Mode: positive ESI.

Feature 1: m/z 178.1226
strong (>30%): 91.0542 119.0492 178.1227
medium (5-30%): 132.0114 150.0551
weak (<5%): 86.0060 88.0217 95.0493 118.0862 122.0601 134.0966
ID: The ion is C11H16NO+. Eluted at 325 s.
Peak assignments: 91.0542 C7H7+ loss of C4H9NO; 119.0492 C8H7O+ loss of C3H9N; 134.0966 C9H12N+ loss of C2H4O; 178.1227 C11H16NO+ (precursor)
Ranked candidates for C11H16NO [M]+: [(E)-2-(4-hydroxyphenyl)ethenyl]-trimethylazanium, C[N+](C)(C)C=Cc1ccc(O)cc1: 12%; trimethyl(phenacyl)azanium, C[N+](C)(C)CC(=O)c1ccccc1: 10%; trimethyl-(4-methylbenzoyl)azanium, Cc1ccc(C(=O)[N+](C)(C)C)cc1: 6%; (2-formylphenyl)methyl-trimethylazanium, C[N+](C)(C)Cc1ccccc1C=O: 5%; not listed: 67%

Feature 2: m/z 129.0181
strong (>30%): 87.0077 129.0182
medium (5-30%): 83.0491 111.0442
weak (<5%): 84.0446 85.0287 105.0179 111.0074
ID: Tentative composition C5H5O4+. Eluted at 326 s.
Peak assignments: 87.0077 C3H3O3+ loss of C2H2O; 111.0074 C5H3O3+ loss of H2O; 129.0182 C5H5O4+ (precursor)

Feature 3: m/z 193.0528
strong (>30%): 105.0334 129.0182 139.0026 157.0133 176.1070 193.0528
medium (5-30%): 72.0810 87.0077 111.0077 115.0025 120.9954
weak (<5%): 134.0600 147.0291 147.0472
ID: The ion is C7H13O4S+. Another ion of the same compound would help confirm this. Eluted at 326 s.
Peak assignments: 87.0077 C3H3O3+ loss of C4H10OS; 105.0334 C7H5O+ loss of H8O3S; 111.0077 C5H3O3+ loss of C2H10OS; 115.0025 C4H3O4+ loss of C3H10S; 120.9954 C3H5O3S+ loss of C4H8O; 129.0182 C5H5O4+ loss of C2H8S; 147.0472 C6H11O2S+ loss of CH2O2; 193.0528 C7H13O4S+ (precursor)

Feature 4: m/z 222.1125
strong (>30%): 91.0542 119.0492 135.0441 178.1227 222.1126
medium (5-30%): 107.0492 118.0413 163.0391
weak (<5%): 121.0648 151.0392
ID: The ion is C12H16NO3+. Eluted at 326 s.
Peak assignments: 91.0542 C7H7+ loss of C5H9NO3; 107.0492 C7H7O+ loss of C5H9NO2; 118.0413 C8H6O+•; 119.0492 C8H7O+ loss of C4H9NO2; 135.0441 C8H7O2+ loss of C4H9NO; 163.0391 C9H7O3+ loss of C3H9N; 178.1227 C11H16NO+ loss of CO2; 222.1126 C12H16NO3+ (precursor)

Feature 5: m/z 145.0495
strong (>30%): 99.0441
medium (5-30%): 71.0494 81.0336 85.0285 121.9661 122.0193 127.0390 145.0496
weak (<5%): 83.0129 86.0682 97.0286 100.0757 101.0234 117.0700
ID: The ion is C6H9O4+. Eluted at 326 s.
Peak assignments: 71.0494 C4H7O+ loss of C2H2O3; 81.0336 C5H5O+ loss of CH2O2 + H2O; 85.0285 C4H5O2+ loss of C2H4O2; 99.0441 C5H7O2+ loss of CH2O2; 127.0390 C6H7O3+ loss of H2O; 145.0496 C6H9O4+ (precursor)

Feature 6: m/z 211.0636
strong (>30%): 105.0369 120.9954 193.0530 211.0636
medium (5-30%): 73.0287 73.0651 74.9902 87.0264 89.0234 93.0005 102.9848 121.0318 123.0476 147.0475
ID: Ion C7H15O5S+, likely [M+H]+ of C7H14O5S; structure open. Eluted at 327 s.
Peak assignments: 73.0287 C3H5O2+ loss of C4H10O3S; 73.0651 C4H9O+ loss of C3H6O4S; 74.9902 C2H3OS+ loss of C5H12O4; 87.0264 C4H7S+ loss of C3H8O5; 89.0234 C3H5O3+ loss of C4H10O2S; 93.0005 C2H5O2S+ loss of C5H10O3; 102.9848 C3H3O2S+ loss of C4H12O3; 105.0369 C4H9OS+ loss of C3H6O4; 120.9954 C3H5O3S+ loss of C4H10O2; 121.0318 C4H9O2S+ loss of C3H6O3; 123.0476 C4H11O2S+ loss of C3H4O3; 147.0475 C6H11O2S+ loss of CH2O2 + H2O; 193.0530 C7H13O4S+ loss of H2O; 211.0636 C7H15O5S+ (precursor)

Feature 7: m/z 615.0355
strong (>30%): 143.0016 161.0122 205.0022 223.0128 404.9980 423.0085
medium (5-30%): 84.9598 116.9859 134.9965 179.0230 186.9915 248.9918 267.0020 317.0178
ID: No confident match or formula. Eluted at 329 s.

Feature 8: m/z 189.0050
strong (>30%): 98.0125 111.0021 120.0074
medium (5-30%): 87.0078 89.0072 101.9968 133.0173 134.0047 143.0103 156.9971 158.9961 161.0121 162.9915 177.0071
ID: No confident match or formula. Eluted at 331 s.

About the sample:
Organism or sample type: Solanum lycopersicum
Instrument: Q Exactive
Study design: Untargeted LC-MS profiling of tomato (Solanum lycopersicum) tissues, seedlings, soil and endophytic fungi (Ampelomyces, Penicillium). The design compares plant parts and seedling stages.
Sample metadata: extract: methanol-water (1:1); method: Scherzo column, positive ESI, Q Exactive; time: 2 days post planting; material: Seedling
Study: Tomato Endophyte Positive Mode
Keywords: Tomato, Endophyte
